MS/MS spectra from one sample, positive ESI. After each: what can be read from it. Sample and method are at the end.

Spectrum(id="S1", charge_state="1+", prec_mz=296.2217, mz_array=[107.049, 263.138, 200.003, 168.185, 179.107, 97.992, 163.112, 109.054, 99.908, 109.104, 103.052, 167.068, 234.076, 245.109, 133.033, 192.093, 108.053, 149.134, 281.158, 226.110, 119.087, 173.069], intensity_array=[100, 15, 13, 13, 12, 12, 12, 11, 10, 10, 9, 9, 9, 9, 8, 8, 8, 8, 7, 7, 6, 6], label=["C7H7O+", "", "", "", "C11H15O2+", "", "C11H15O+", "", "", "", "", "", "", "", "", "", "", "", "", "", "", ""])
Annotation: Ion formula C17H30NO3+; adduct and structure open. Confidence 0.95. Eluted at 6.6 min.

Spectrum(id="S2", charge_state="1+", prec_mz=762.5965, mz_array=[184.074, 115.078, 342.774, 164.009, 113.061, 235.154, 229.145, 719.252, 569.380, 397.220, 182.826, 495.348, 681.427, 727.974, 721.071, 97.062, 354.798, 419.280, 407.206, 446.289, 762.596, 205.049], intensity_array=[100, 26, 17, 16, 16, 15, 13, 13, 13, 13, 12, 12, 12, 12, 12, 12, 12, 12, 12, 12, 12, 11], label=["C5H15NO4P+", "", "", "", "", "C11H23O5+", "C12H21O4+", "", "", "", "", "", "", "", "", "", "", "C25H39O5+", "", "C19H45NO8P+", "C42H85NO8P+ (precursor)", "C11H9O4+"])
Annotation: Fragments are those of a phosphatidylcholine. Mass fits PC 34:0, C42H84NO8P, as [M+H]+. Eluted at 10.6 min.

Spectrum(id="S3", charge_state="1+", prec_mz=538.4093, mz_array=[236.128, 190.121, 254.138, 181.124, 162.127, 535.401, 208.134, 180.141, 163.111, 147.118, 536.402, 237.130, 272.151, 234.109, 218.111, 107.051, 166.093, 282.277, 225.071, 197.077, 218.150, 124.116], intensity_array=[100, 54, 41, 26, 25, 20, 17, 17, 13, 13, 13, 12, 12, 12, 11, 11, 10, 10, 10, 10, 10, 9], label=["C13H18NO3+", "", "C13H20NO4+", "", "C11H16N+", "", "C12H18NO2+", "", "C11H15O+", "", "", "", "C13H22NO5+", "", "", "", "", "", "", "", "", ""])
Annotation: Ion formula C31H56NO6+; adduct and structure open. Confidence 0.94. Eluted at 9.8 min.
Candidates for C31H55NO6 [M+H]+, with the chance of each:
  Malyngamide E, CCCCCCCC(C)CC(CC=CCCC(=O)NC(COC)C(O)C1=CC(C)C(O)C(C)(C)C1=O)OC (0.20)
  CCCCCCCC(C)CC(CC=CCCC(=O)NCC(O)(COC)C1=CC(C)C(O)C(C)(C)C1=O)OC (0.05)
  none of these (0.75)

Spectrum(id="S4", charge_state="1+", prec_mz=730.5721, mz_array=[339.290, 184.074, 367.325, 727.482, 340.292, 728.485, 389.256, 392.289, 361.210, 334.204, 185.074, 265.248, 95.088, 650.495, 363.206, 687.448, 686.432, 560.380, 94.073, 393.305, 286.151, 537.349], intensity_array=[100, 91, 54, 47, 37, 22, 22, 20, 18, 17, 16, 15, 15, 15, 15, 14, 14, 14, 13, 12, 12, 12], label=["C21H39O3+", "C5H15NO4P+", "C26H41N+•", "", "", "", "C23H35NO4+•", "", "", "", "", "", "", "C38H69NO5P+ (C3H12O2 lost)", "", "", "", "", "", "C27H39NO+•", "", ""])
Annotation: Ion formula C41H81NO7P+; adduct and structure open. Likely class: Glycerophospholipids. Confidence 0.97. Eluted at 9.8 min.

Spectrum(id="S5", charge_state="1+", prec_mz=415.2107, mz_array=[119.086, 107.087, 91.055, 135.080, 117.071, 149.108, 187.950, 179.035, 299.163, 159.113, 272.946, 87.042, 165.098, 188.960, 413.153, 119.116, 413.283, 103.042, 120.107, 244.161, 317.029, 120.089], intensity_array=[100, 18, 18, 14, 13, 11, 10, 10, 10, 10, 10, 9, 9, 9, 9, 9, 9, 9, 8, 8, 8, 8], label=["C9H11+", "", "", "C9H11O+", "C9H9+", "", "", "", "C19H23O3+", "", "", "", "", "", "", "", "", "", "", "", "", ""])
Annotation: Ion formula C24H31O6+; adduct and structure open. Confidence 0.99. Eluted at 6.1 min.

Spectrum(id="S6", charge_state="1+", prec_mz=468.3069, mz_array=[184.072, 104.107, 125.000, 86.100, 285.236, 468.309, 185.080, 106.112, 227.074, 164.042, 149.988, 186.079, 179.144, 409.155, 121.045, 374.055, 451.304, 141.070, 233.153, 258.113, 391.222, 99.022], intensity_array=[100, 27, 26, 24, 22, 14, 11, 10, 10, 10, 10, 9, 9, 9, 8, 8, 8, 8, 8, 8, 8, 7], label=["C5H15NO4P+", "C5H14NO+", "C2H6O4P+", "", "", "C22H47NO7P+ (precursor)", "C9H13O4+", "", "", "", "", "", "C12H19O+", "", "", "", "", "C11H9+", "C15H21O2+", "", "", ""])
Annotation: lysophosphatidylcholine; LPC 14:0; C22H46NO7P; [M+H]+. Branching and the place of the chain on the backbone are not determined. Eluted at 6.2 min.

Spectrum(id="S7", charge_state="1+", prec_mz=454.2928, mz_array=[313.273, 282.277, 314.279, 407.066, 81.872, 221.776, 104.104, 283.168, 283.308, 326.266, 393.233, 98.985, 155.006, 242.010, 413.824, 184.073, 331.214, 281.918, 140.069, 373.256, 228.974, 276.997], intensity_array=[100, 29, 18, 8, 8, 8, 7, 7, 7, 7, 7, 7, 7, 7, 7, 7, 7, 7, 6, 6, 6, 6], label=["C19H37O3+", "", "", "", "", "", "", "C12H28O5P+", "", "", "", "", "", "", "", "C5H15NO4P+", "", "", "", "", "", ""])
Annotation: Ion formula C21H45NO7P+; adduct and structure open. Likely class: Glycerophospholipids. Confidence 1.00. Eluted at 6.8 min.

Spectrum(id="S8", charge_state="1+", prec_mz=570.3533, mz_array=[184.074, 104.108, 467.207, 552.347, 258.109, 88.036, 355.023, 86.096, 105.113, 180.805, 235.044, 124.998, 139.047, 184.113, 425.228, 403.816, 433.300, 186.120, 419.183, 185.071, 287.085, 103.983], intensity_array=[100, 33, 19, 18, 16, 15, 15, 14, 14, 14, 14, 13, 13, 13, 13, 13, 13, 13, 12, 12, 12, 11], label=["C5H15NO4P+", "C5H14NO+", "", "C30H51NO6P+ (H2O lost)", "C8H21NO6P+", "", "", "C5H12N+", "", "", "", "", "", "", "", "", "C29H39NO2+•", "", "", "", "", ""])
Annotation: lysophosphatidylcholine; LPC 22:5; C30H52NO7P; [M+H]+. Eluted at 6.8 min.

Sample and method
Sample origin: Mus musculus
Mass spectrometer: maXis
Preparation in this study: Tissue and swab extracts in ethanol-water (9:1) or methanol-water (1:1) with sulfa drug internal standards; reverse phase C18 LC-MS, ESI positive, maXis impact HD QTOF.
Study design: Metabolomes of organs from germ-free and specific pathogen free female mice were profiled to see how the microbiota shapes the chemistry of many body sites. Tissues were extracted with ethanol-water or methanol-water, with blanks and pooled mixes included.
Health: healthy
Extract: methanol-water (1:1)
Genotype: specific pathogen free
Sex: female
Method: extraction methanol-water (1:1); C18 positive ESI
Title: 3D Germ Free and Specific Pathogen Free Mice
Tags: mouse
